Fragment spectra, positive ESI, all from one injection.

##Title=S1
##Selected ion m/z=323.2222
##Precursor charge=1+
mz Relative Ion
95.0857 1.00 C7H11+
305.2118 0.91 C19H29O3+
107.0857 0.88 C8H11+
109.1014 0.84 C8H13+
81.0702 0.82 C6H9+
287.2009 0.79 C19H27O2+
273.1854 0.76
133.1014 0.74
119.0857 0.71 C9H11+
93.0701 0.71 C7H9+
121.1013 0.70 C9H13+
145.1015 0.64 C11H13+
159.1171 0.62 C12H15+
245.1547 0.61 C16H21O2+
157.1013 0.60 C12H13+
131.0857 0.60 C10H11+
147.1171 0.57 C11H15+
105.0701 0.56 C8H9+
171.1169 0.56 C13H15+
185.1327 0.50
173.1328 0.50 C13H17+
135.1170 0.49 C10H15+
161.1329 0.48 C12H17+
259.2062 0.48
199.1481 0.47
231.1385 0.47
161.0961 0.44 C11H13O+
213.1639 0.43 C16H21+
//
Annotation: Level 3: related to the [M+H]+ ion of androstanedione, CC12CCC3C(CCC4CC(=O)CCC43C)C1CCC2=O, with +H2O2 (+34.0055 Da). That gives C19H30O4 ([M+H]+). The link is tentative. Observed at 8.9 min.

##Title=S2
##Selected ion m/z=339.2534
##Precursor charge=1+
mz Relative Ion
133.1013 1.00
127.1119 0.68 C8H15O+
93.0700 0.39 C7H9+
155.1068 0.39 C9H15O2+
303.2314 0.28 C20H31O2+
217.1590 0.23
145.1013 0.19 C11H13+
199.1485 0.16
119.0857 0.16 C9H11+
105.0700 0.16 C8H9+
95.0493 0.15 C6H7O+
159.1171 0.14 C12H15+
109.1013 0.14 C8H13+
81.0701 0.14 C6H9+
95.0856 0.14 C7H11+
181.1224 0.13 C11H17O2+
123.1169 0.13 C9H15+
107.0857 0.13 C8H11+
147.1170 0.12 C11H15+
111.0806 0.11 C7H11O+
121.1013 0.10 C9H13+
99.0806 0.10 C6H11O+
285.2240 0.10
135.1169 0.09 C10H15+
125.0963 0.08 C8H13O+
321.1916 0.08
173.1326 0.08 C13H17+
151.1120 0.07 C10H15O+
//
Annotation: Ion formula C20H35O4+; adduct and structure open. Observed at 9.0 min.

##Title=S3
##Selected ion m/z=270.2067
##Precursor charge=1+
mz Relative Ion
235.1696 1.00 C15H23O2+
121.1013 0.91 C9H13+
127.0755 0.48 C7H11O2+
119.0857 0.42 C9H11+
217.1590 0.38 C15H21O+
109.1013 0.37 C8H13+
175.1483 0.33 C13H19+
199.1483 0.32 C15H19+
81.0701 0.31 C6H9+
159.1170 0.25 C12H15+
229.1624 0.25
99.0442 0.22 C5H7O2+
175.1121 0.22 C12H15O+
253.1803 0.21 C15H25O3+
85.0650 0.20 C5H9O+
95.0856 0.19 C7H11+
107.0856 0.18 C8H11+
133.1013 0.15
109.0649 0.14 C7H9O+
93.0700 0.13 C7H9+
179.1068 0.13
135.1169 0.13 C10H15+
137.0962 0.12 C9H13O+
177.1276 0.12 C12H17O+
101.0598 0.12 C5H9O2+
139.1119 0.12 C9H15O+
157.1014 0.11 C12H13+
98.0602 0.09
//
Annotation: Ion formula C15H28NO3+; adduct and structure open. Observed at 9.0 min.

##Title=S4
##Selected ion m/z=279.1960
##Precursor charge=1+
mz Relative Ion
247.1698 1.00 C16H23O2+
159.1172 0.35 C12H15+
145.1015 0.31 C11H13+
201.1642 0.29 C15H21+
219.1386 0.26 C14H19O2+
279.1960 0.23 C17H27O3+ (precursor)
95.0857 0.22 C7H11+
81.0702 0.21 C6H9+
191.1070 0.18 C12H15O2+
261.1855 0.16 C17H25O2+
205.1591 0.16 C14H21O+
205.1227 0.15 C13H17O2+
247.1334 0.15
107.0858 0.14 C8H11+
109.1014 0.14 C8H13+
173.1329 0.14 C13H17+
121.1014 0.14 C9H13+
93.0701 0.13 C7H9+
119.0858 0.13 C9H11+
131.0857 0.13 C10H11+
133.1014 0.12
201.1280 0.11
219.1738 0.11 C15H23O+
105.0701 0.10 C8H9+
135.1170 0.10 C10H15+
123.1171 0.09 C9H15+
163.1121 0.09 C11H15O+
233.1541 0.09
//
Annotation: Level 3: related to the [M+H]+ ion of Methyl jasmonate, CCC=CCC1C(=O)CCC1CC(=O)OC, with +C4H6 (+54.0470 Da). That gives C17H26O3 ([M+H]+). The link is tentative. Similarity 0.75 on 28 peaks. Observed at 9.1 min.

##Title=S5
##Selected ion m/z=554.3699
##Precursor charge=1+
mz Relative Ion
158.1180 1.00 C8H16NO2+
116.0708 0.26 C5H10NO2+
123.0807 0.26 C8H11O+
98.0966 0.17 C6H12N+
233.1542 0.14 C15H21O2+
97.0650 0.12 C6H9O+
116.1072 0.12 C6H14NO+
113.0599 0.10 C6H9O2+
145.0863 0.09 C7H13O3+
87.0443 0.07 C4H7O2+
137.0965 0.05 C9H13O+
//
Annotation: Ion formula C30H52NO8+; adduct and structure open. Likely class: Organooxygen compounds. Observed at 9.3 min.

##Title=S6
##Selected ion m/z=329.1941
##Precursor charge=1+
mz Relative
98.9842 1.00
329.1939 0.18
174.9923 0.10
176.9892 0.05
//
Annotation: C15H30NaO6+; most likely C15H30O6 as [M+Na]+. No structure assigned. This ion alone may not settle the call. Observed at 9.4 min.

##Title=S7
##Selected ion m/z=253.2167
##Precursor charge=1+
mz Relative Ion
95.0856 1.00 C7H11+
235.1687 0.83
133.1014 0.74
189.1640 0.72 C14H21+
81.0701 0.71 C6H9+
161.1327 0.71
119.0857 0.70 C9H11+
147.1170 0.61
83.0858 0.58 C6H11+
109.1013 0.58 C8H13+
121.1013 0.55 C9H13+
107.0857 0.53 C8H11+
175.1484 0.49 C13H19+
179.1432 0.49 C12H19O+
98.9843 0.47
161.0963 0.41
105.0700 0.40 C8H9+
217.1952 0.39 C16H25+
123.1169 0.38 C9H15+
135.1170 0.38 C10H15+
93.0700 0.37 C7H9+
151.1119 0.37 C10H15O+
97.1013 0.35 C7H13+
207.1747 0.33 C14H23O+
235.2053 0.32 C16H27O+
165.1276 0.31 C11H17O+
147.0807 0.30
221.1539 0.30
//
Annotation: Ion formula C16H29O2+; adduct and structure open. Observed at 9.4 min.

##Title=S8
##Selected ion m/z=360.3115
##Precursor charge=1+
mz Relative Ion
106.0865 1.00 C4H12NO2+
88.0759 0.46 C4H10NO+
342.3009 0.38 C20H40NO3+
293.1754 0.11
243.1387 0.11
275.1650 0.11
215.1437 0.10
233.1541 0.10
281.2480 0.09 C18H33O2+
95.0857 0.09 C7H11+
81.0702 0.08 C6H9+
261.1490 0.08
121.1014 0.08 C9H13+
265.1807 0.07
109.1014 0.07 C8H13+
91.0543 0.07 C7H7+
342.2106 0.06
107.0854 0.06 C8H11+
343.1888 0.06
132.0445 0.05
247.1700 0.05
197.1328 0.05
133.1015 0.05
93.0701 0.05 C7H9+
119.0859 0.05 C9H11+
147.1173 0.05 C11H15+
131.0859 0.05 C10H11+
105.0700 0.05 C8H9+
//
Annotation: C20H42NO4+; most likely C20H41NO4 as [M+H]+. No structure assigned. Likely class: Fatty Acyls. Observed at 9.5 min.
Chance of each structure for C20H41NO4 [M+H]+: 16-hydroxy-N,N-bis(2-hydroxyethyl)hexadecanamide, O=C(CCCCCCCCCCCCCCCO)N(CCO)CCO (51%); none of these (49%)

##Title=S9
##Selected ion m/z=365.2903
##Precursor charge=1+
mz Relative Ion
173.1539 1.00 C10H21O2+
115.1120 0.93 C7H15O+
117.0912 0.71 C6H13O2+
95.0857 0.26 C7H11+
107.0856 0.23 C8H11+
121.1014 0.22 C9H13+
81.0702 0.21 C6H9+
109.1014 0.19 C8H13+
133.1013 0.18
93.0700 0.17 C7H9+
149.0964 0.17 C10H13O+
119.0858 0.16 C9H11+
333.2048 0.16
145.1013 0.15 C11H13+
105.0701 0.14 C8H9+
287.2010 0.14
159.1172 0.13 C12H15+
131.0857 0.13 C10H11+
347.2066 0.12
347.2135 0.12
147.1171 0.12 C11H15+
329.2112 0.12
97.1014 0.12 C7H13+
135.1169 0.11 C10H15+
301.2163 0.11
269.1905 0.10
161.1329 0.10 C12H17+
171.1170 0.10 C13H15+
//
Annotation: C19H41O6+; most likely C19H40O6 as [M+H]+. No structure assigned. Observed at 9.6 min.

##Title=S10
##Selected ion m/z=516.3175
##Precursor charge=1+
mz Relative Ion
117.0549 1.00 C5H9O3+
481.2808 0.72 C26H41O8+
121.0650 0.14 C8H9O+
97.1014 0.13 C7H13+
111.1171 0.13 C8H15+
139.1120 0.11 C9H15O+
463.2682 0.10
214.2535 0.08 C14H32N+
121.1014 0.08 C9H13+
95.0857 0.08 C7H11+
516.3123 0.08 C26H46NO9+ (precursor)
161.0813 0.08 C7H13O4+
147.0807 0.07 C10H11O+
423.2382 0.07 C23H35O7+
157.1228 0.07 C9H17O2+
165.0914 0.06 C10H13O2+
97.0650 0.06 C6H9O+
81.0702 0.06 C6H9+
135.0808 0.05 C9H11O+
93.0701 0.05 C7H9+
87.0442 0.05 C4H7O2+
155.1434 0.05 C10H19O+
89.0600 0.05 C4H9O2+
230.2484 0.04 C14H32NO+
303.1970 0.04
107.0860 0.04 C8H11+
//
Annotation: C26H46NO9+; most likely C26H42O9 as [M+NH4]+. No structure assigned. Observed at 9.7 min.

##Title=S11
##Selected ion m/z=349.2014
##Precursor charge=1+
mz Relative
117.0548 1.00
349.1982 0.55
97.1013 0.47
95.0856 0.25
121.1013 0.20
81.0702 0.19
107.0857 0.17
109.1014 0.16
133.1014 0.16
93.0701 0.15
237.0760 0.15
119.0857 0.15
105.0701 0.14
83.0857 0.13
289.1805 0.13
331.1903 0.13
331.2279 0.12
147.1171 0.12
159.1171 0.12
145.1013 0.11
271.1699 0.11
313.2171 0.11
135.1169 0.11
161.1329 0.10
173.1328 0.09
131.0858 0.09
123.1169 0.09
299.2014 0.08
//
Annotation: No confident match or formula. Observed at 9.7 min.

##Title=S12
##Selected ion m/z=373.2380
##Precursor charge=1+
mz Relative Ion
147.0807 1.00 C10H11O+
173.0964 0.66 C12H13O+
121.0650 0.44 C8H9O+
121.1014 0.26 C9H13+
147.1170 0.21 C11H15+
95.0857 0.20 C7H11+
373.2378 0.19 C23H33O4+ (precursor)
119.0858 0.19 C9H11+
107.0857 0.18 C8H11+
163.1121 0.18 C11H15O+
145.1014 0.17 C11H13+
221.1538 0.17 C14H21O2+
81.0702 0.16 C6H9+
161.0964 0.15 C11H13O+
355.2271 0.15 C23H31O3+
135.1170 0.15 C10H15+
161.1327 0.14 C12H17+
195.1381 0.14 C12H19O2+
355.2645 0.14
93.0701 0.13 C7H9+
187.1120 0.13 C13H15O+
109.1014 0.13 C8H13+
284.2672 0.13
189.1278 0.13 C13H17O+
323.2014 0.13 C22H27O2+
133.1014 0.12
159.1170 0.12 C12H15+
105.0701 0.12 C8H9+
//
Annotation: C23H33O4+; most likely C23H32O4 as [M+H]+. No structure assigned. Likely class: Steroids and steroid derivatives. Observed at 9.7 min.

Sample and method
Source given for the study: environmental samples
Mass spectrometer: Q Exactive
Preparation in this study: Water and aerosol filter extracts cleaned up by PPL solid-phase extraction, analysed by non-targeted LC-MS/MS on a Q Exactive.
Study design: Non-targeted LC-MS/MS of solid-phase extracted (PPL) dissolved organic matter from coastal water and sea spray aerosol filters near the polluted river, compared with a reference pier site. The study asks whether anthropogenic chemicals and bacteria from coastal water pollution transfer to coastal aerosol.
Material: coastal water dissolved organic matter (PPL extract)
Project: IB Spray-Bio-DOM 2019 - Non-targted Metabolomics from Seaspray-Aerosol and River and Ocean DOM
